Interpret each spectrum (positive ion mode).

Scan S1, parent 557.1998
301.1061 6 C15H18NaO5+
347.0737 5 C15H16NaO8+
355.1735 100 C16H28NaO7+
356.1767 13
357.1825 5
555.2704 4
557.1981 37 C27H34NaO11+ (precursor)
Annotation?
Likely formula C27H34O11 ([M+Na]+, ion C27H34NaO11+). RT 291 s.
Candidates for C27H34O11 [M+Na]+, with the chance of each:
  CC(=CCOc1c2ccoc2cc2oc(=O)ccc12)CCC(OC1OC(CO)C(O)C(O)C1O)C(C)(C)O (0.10)
  CC(=CCOc1c2ccoc2cc2oc(=O)ccc12)CCC(OCC1OC(O)C(O)C(O)C1O)C(C)(C)O (0.05)
  not listed (0.85)

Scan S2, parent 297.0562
109.0768 14 C6H9N2+
158.9768 100 C7H5Cl2+
159.9805 8
160.9732 45
172.9921 20 C8H7Cl2+
174.9889 10
176.0391 22 C11H9Cl+•
178.0379 5
200.9876 18 C9H7Cl2O+ (loss of C5H8N2)
202.9846 7
255.0091 30 C11H9Cl2N2O+ (loss of C3H6)
257.0057 13
297.0560 37 C14H15Cl2N2O+ (precursor)
Best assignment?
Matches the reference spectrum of imazalil. Formula C14H14Cl2N2O, ion [M+H]+, structure C=CCOC(Cn1ccnc1)c1ccc(Cl)cc1Cl. RT 295 s.

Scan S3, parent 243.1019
103.0558 16
115.0564 11
117.0705 11 C9H9+
128.0617 14 C10H8+•
131.0496 100 C9H7O+
132.0523 9
141.0701 6 C11H9+
143.0523 7
147.0432 6
159.0441 21 C10H7O2+ (loss of C5H8O)
171.0428 6
173.0616 23
175.0390 10 C10H7O3+ (loss of C5H8)
185.0604 21 C12H9O2+ (loss of C3H6O)
187.0386 9 C11H7O3+ (loss of C4H8)
189.0551 54 C11H9O3+ (loss of C4H6)
197.0581 10
199.0397 6 C12H7O3+ (loss of C3H8)
201.0543 10 C12H9O3+ (loss of C3H6)
203.0700 9 C12H11O3+ (loss of C3H4)
213.0575 13
214.0620 6
Identity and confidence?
The ion is C15H15O3+. Likely class: Coumarins and derivatives. RT 297 s.

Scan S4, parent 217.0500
118.0416 6
146.0363 6
174.0316 35 C10H6O3+•
202.0265 100 C11H6O4+•
203.0302 8
217.0497 19 C12H9O4+ (precursor)
Annotation?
Putatively Bergapten (C12H8O4, [M+H]+): COc1c2ccoc2cc2oc(=O)ccc12 The spectrum does not separate it from Isobergaptene (COc1cc2occc2c2oc(=O)ccc12). (Coumarins and derivatives). RT 310 s.

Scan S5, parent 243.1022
91.0547 5 C7H7+
103.0552 16 C8H7+
115.0553 12 C9H7+
117.0716 10
128.0627 11 C10H8+•
129.0684 10
131.0495 100 C9H7O+
132.0519 10
141.0707 4 C11H9+
143.0501 5 C10H7O+
145.0644 9 C10H9O+ (loss of C5H6O2)
147.0442 6 C9H7O2+ (loss of C6H8O)
159.0449 19 C10H7O2+ (loss of C5H8O)
171.0459 7
173.0608 13 C11H9O2+ (loss of C4H6O)
175.0397 8 C10H7O3+ (loss of C5H8)
185.0592 13 C12H9O2+ (loss of C3H6O)
187.0397 7 C11H7O3+ (loss of C4H8)
189.0550 39 C11H9O3+ (loss of C4H6)
199.0403 8 C12H7O3+ (loss of C3H8)
201.0574 8
213.0553 15 C13H9O3+ (loss of C2H6)
Which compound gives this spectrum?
The ion is C15H15O3+. RT 317 s.

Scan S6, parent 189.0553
77.0387 6 C6H5+
102.0457 7
103.0549 44 C8H7+ (loss of C3H2O3)
104.0558 6
105.0438 4
129.0224 5
131.0495 100 C9H7O+ (loss of C2H2O2)
132.0515 5
145.0167 4
189.0563 28 C11H9O3+ (precursor)
Annotation?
The ion is C11H9O3+. RT 317 s.
Candidates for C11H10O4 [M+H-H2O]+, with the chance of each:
  8-(hydroxymethyl)-7-methoxy-2H-chromen-2-one, COc1ccc2ccc(=O)oc2c1CO (0.11)
  not listed (0.89)

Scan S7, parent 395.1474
135.1163 4 C10H15+
193.1206 23 C10H18NaO2+
194.1242 5
224.0086 95
225.0156 100 C11H6NaO4+
226.0179 11
242.0192 10
243.0261 6 C11H8NaO5+
395.1465 30 C21H24NaO6+ (precursor)
Identity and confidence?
Likely formula C21H24O6 ([M+Na]+, ion C21H24NaO6+). Likely class: Coumarins and derivatives. RT 318 s.
Candidates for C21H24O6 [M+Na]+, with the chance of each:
  CC(=CCOc1c2occc2cc2ccc(=O)oc12)CCC(O)C(C)(C)O (0.45)
  6',7'-Dihydroxybergamottin, CC(=CCOc1c2ccoc2cc2oc(=O)ccc12)CCC(O)C(C)(C)O (0.20)
  CC(=CCOc1c2occc2cc2ccc(=O)oc12)CC(O)CC(C)(C)O (0.03)
  not listed (0.32)

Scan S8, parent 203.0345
91.0550 4
129.0346 15 C9H5O+ (loss of C2H2O3)
131.0498 8 C9H7O+ (loss of C2O3)
147.0442 100 C9H7O2+ (loss of C2O2)
148.0469 6
175.0391 11 C10H7O3+ (loss of CO)
203.0335 20 C11H7O4+ (precursor)
Annotation?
The ion is C11H7O4+. Likely class: Coumarins and derivatives. RT 318 s.

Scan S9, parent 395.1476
193.1207 26 C10H18NaO2+
194.1261 4
224.0087 98
225.0157 100 C11H6NaO4+
226.0190 9
242.0210 8
243.0253 7
395.1461 21 C21H24NaO6+ (precursor)
Identity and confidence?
Likely formula C21H24O6 ([M+Na]+, ion C21H24NaO6+). Likely class: Coumarins and derivatives. RT 320 s.
Candidates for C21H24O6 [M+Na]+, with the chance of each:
  CC(=CCOc1c2occc2cc2ccc(=O)oc12)CCC(O)C(C)(C)O (0.45)
  6',7'-Dihydroxybergamottin, CC(=CCOc1c2ccoc2cc2oc(=O)ccc12)CCC(O)C(C)(C)O (0.20)
  CC(=CCOc1c2occc2cc2ccc(=O)oc12)CC(O)CC(C)(C)O (0.03)
  not listed (0.32)

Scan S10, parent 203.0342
91.0555 20
119.0492 10 C8H7O+ (loss of C3O3)
131.0495 20 C9H7O+ (loss of C2O3)
147.0441 100 C9H7O2+ (loss of C2O2)
148.0478 6
159.0440 12 C10H7O2+ (loss of CO2)
203.0342 37 C11H7O4+ (precursor)
Which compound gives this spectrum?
The ion is C11H7O4+. Likely class: Coumarins and derivatives. RT 333 s.

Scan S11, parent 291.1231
133.0645 8 C9H9O+
161.0601 65 C10H9O2+
162.0629 6
189.0552 6 C11H9O3+
207.0649 5 C11H11O4+ (loss of C5H8O)
219.0658 100 C12H11O4+ (loss of C4H8O)
220.0687 12
Best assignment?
Likely formula C16H18O5 ([M+H]+, ion C16H19O5+). RT 339 s.
Candidates, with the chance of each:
  Isosibiricin, COc1cc(OC)c2ccc(=O)oc2c1CC(=O)C(C)C as [M+H]+ (0.15)
  Sibiricin, COc1cc(OC)c2ccc(=O)oc2c1CC1OC1(C)C as [M+H]+ (0.04)
  Isomexoticin, COc1cc(OC)c2ccc(=O)oc2c1CC(O)C(C)(C)O as [M+H-H2O]+ (0.03)
  not listed (0.78)

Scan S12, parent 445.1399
148.9978 100 C2H7NaO4P+
185.0209 7
215.0435 6
216.0498 5
248.0413 11
283.1082 17 C12H21NaO4P+
284.1144 9
319.1313 29
337.1414 15 C19H22NaO4+
338.1451 5
445.1399 71 C21H27NaO7P+ (precursor)
Best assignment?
Likely formula C21H27O7P ([M+Na]+, ion C21H27NaO7P+). RT 365 s.
Candidates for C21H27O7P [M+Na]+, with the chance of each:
  CCOP(=O)(O)OCC(C)=CCCC(C)=CCOc1ccc2ccc(=O)oc2c1 (in silico) (0.17)
  not listed (0.83)

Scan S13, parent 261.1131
103.0541 19 C8H7+
131.0492 100 C9H7O+
159.0433 9
161.0593 7 C10H9O2+
189.0549 89 C11H9O3+ (loss of C4H8O)
190.0616 7
Identity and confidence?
The ion is C15H17O4+. Likely class: Coumarins and derivatives. RT 373 s.

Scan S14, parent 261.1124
103.0558 13
131.0495 100 C9H7O+
132.0528 12
159.0453 8 C10H7O2+
161.0589 5
189.0543 60 C11H9O3+ (loss of C4H8O)
190.0583 5
What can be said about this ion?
The ion is C15H17O4+. Likely class: Coumarins and derivatives. RT 375 s.

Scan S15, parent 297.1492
91.0549 11 C7H7+
93.0707 20 C7H9+
105.0705 6 C8H9+
107.0861 34 C8H11+
109.1016 6 C8H13+
119.0496 7 C8H7O+
135.1167 35 C10H15+
147.0445 15 C9H7O2+
159.0434 6 C10H7O2+
163.0394 100 C9H7O3+
164.0433 8
171.0450 7 C11H7O2+
173.0594 7 C11H9O2+
175.0394 65 C10H7O3+
176.0432 8
187.0396 7 C11H7O3+
189.0542 15 C11H9O3+
199.0394 33 C12H7O3+ (loss of C7H14)
201.0550 10 C12H9O3+ (loss of C7H12)
213.0549 22 C13H9O3+ (loss of C6H12)
215.0707 7 C13H11O3+ (loss of C6H10)
227.0699 8 C14H11O3+ (loss of C5H10)
Which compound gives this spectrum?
The ion is C19H21O3+. Likely class: Prenol lipids. May be an in-source fragment. RT 382 s.

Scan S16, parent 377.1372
135.1169 5 C10H15+
153.1286 5 C10H17O+
163.0394 13 C9H7O3+
224.0087 100
225.0154 63 C11H6NaO4+
226.0180 6
242.0184 7
243.0254 4
377.1374 8 C21H22NaO5+ (precursor)
Best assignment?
Likely formula C21H22O5 ([M+Na]+, ion C21H22NaO5+). RT 385 s.
Candidates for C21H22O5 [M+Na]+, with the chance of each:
  CC(=CCOc1c2occc2cc2ccc(=O)oc12)CCC1OC1(C)C (0.07)
  Epoxybergamottin, CC(=CCOc1c2ccoc2cc2oc(=O)ccc12)CCC1OC1(C)C (0.07)
  Lansiumarin C, C=C(C)C(O)CCC(C)=CCOc1c2occc2cc2ccc(=O)oc12 (0.05)
  CC(=CCOc1c2occc2cc2ccc(=O)oc12)CCCC1(C)CO1 (0.03)
  CC=C(COc1c2ccoc2cc2oc(=O)ccc12)CC(O)C=C(C)C (0.03)
  not listed (0.75)

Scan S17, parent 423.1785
135.1172 5 C10H15+
221.1520 53 C12H22NaO2+
222.1569 10
224.0082 69
225.0160 100 C11H6NaO4+
226.0196 9
242.0181 8
243.0276 6 C11H8NaO5+
423.1787 39 C23H28NaO6+ (precursor)
Identity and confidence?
Likely formula C23H28O6 ([M+Na]+, ion C23H28NaO6+). Likely class: Coumarins and derivatives. RT 386 s.
Candidates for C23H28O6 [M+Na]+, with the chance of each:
  CCOC(CCC(C)=CCOc1c2occc2cc2ccc(=O)oc12)C(C)(C)O (0.28)
  CCOC(C)(C)C(O)CCC(C)=CCOc1c2occc2cc2ccc(=O)oc12 (in silico) (0.07)
  not listed (0.65)

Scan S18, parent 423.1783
135.1178 5 C10H15+
153.1268 5 C10H17O+
221.1521 46 C12H22NaO2+
222.1562 9
224.0084 80
225.0157 100 C11H6NaO4+
226.0188 13
242.0199 8
243.0276 10 C11H8NaO5+
423.1778 31 C23H28NaO6+ (precursor)
Identity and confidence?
Likely formula C23H28O6 ([M+Na]+, ion C23H28NaO6+). Likely class: Coumarins and derivatives. RT 388 s.
Candidates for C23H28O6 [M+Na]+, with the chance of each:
  CCOC(CCC(C)=CCOc1c2occc2cc2ccc(=O)oc12)C(C)(C)O (0.28)
  CCOC(C)(C)C(O)CCC(C)=CCOc1c2occc2cc2ccc(=O)oc12 (in silico) (0.07)
  not listed (0.65)

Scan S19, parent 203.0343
91.0552 18
119.0495 14 C8H7O+ (loss of C3O3)
131.0495 21 C9H7O+ (loss of C2O3)
147.0443 100 C9H7O2+ (loss of C2O2)
148.0476 8
159.0442 10 C10H7O2+ (loss of CO2)
203.0341 36 C11H7O4+ (precursor)
What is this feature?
The ion is C11H7O4+. Likely class: Coumarins and derivatives. RT 403 s.

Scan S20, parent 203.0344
91.0550 20
119.0492 13 C8H7O+ (loss of C3O3)
131.0494 20 C9H7O+ (loss of C2O3)
147.0444 100 C9H7O2+ (loss of C2O2)
148.0474 6
159.0451 10 C10H7O2+ (loss of CO2)
203.0344 35 C11H7O4+ (precursor)
What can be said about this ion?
The ion is C11H7O4+. Likely class: Coumarins and derivatives. RT 405 s.

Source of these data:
Source given for the study: food metagenome
Acquired on: maXis
Setting: solid material, frozen
Method: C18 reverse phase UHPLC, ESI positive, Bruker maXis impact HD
Food category: food_source_plant
Material: Pomelo_peel
Extract: ethanol-water (19:1)
Title: GFOP - Food - Beverage - Data set 1
